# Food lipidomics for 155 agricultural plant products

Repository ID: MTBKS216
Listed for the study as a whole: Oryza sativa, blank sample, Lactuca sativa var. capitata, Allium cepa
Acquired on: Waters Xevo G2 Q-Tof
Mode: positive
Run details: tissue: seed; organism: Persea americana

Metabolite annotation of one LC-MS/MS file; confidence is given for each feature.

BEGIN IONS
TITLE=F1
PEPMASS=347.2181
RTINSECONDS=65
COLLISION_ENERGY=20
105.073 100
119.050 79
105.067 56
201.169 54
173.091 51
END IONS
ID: Unassigned.

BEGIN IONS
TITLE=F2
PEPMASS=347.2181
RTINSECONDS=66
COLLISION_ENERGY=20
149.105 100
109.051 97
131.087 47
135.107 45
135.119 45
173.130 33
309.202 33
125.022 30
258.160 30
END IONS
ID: Unknown.

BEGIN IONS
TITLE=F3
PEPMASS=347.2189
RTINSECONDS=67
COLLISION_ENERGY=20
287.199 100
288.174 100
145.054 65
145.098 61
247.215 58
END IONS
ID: Unknown.

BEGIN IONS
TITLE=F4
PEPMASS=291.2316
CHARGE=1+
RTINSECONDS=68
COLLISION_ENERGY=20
107.085 100 C8H11+
109.100 33 C8H13+
105.073 16
187.142 15
124.128 13
159.115 11
117.070 11 C9H9+
109.061 10
128.064 8
161.124 8
121.099 7
233.155 7 C15H21O2+
105.034 6 C7H5O+
119.087 6
165.131 6
105.063 6
123.116 6 C9H15+
106.073 6
END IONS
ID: The ion is C19H31O2+. (p = 0.94).
Ranked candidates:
23% androst-5-en-3beta,17beta-diol, CC12CCC(O)CC1=CCC1C2CCC2(C)C(O)CCC12 as [M+H]+
13% 4-Androstenediol, CC12CCC(O)C=C1CCC1C2CCC2(C)C(O)CCC12 as [M+H]+
3% CC12CCC(C3(C)CCC4CCC43O)C(CO)C1CCC2O as [M+H-H2O]+
61% none of these

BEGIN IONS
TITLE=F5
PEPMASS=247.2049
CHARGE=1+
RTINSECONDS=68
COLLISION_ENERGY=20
109.102 100 C8H13+
107.085 89 C8H11+
105.071 83
121.101 58
119.086 34 C9H11+
133.105 29
109.062 25
129.061 24
105.065 24
117.070 23 C9H9+
109.094 22
147.109 17
123.078 17
135.115 14
134.100 13
149.137 12
147.119 11
121.092 10
END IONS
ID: The ion is C17H27O+. (p = 0.95).
Ranked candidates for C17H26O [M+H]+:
14% C=C1CCC2C(CC2(C)C)C(=C)CCC1C(C)=O
5% C=C1CC=CC(C)(C)CC=C(C)CCC1C(C)=O
81% none of these
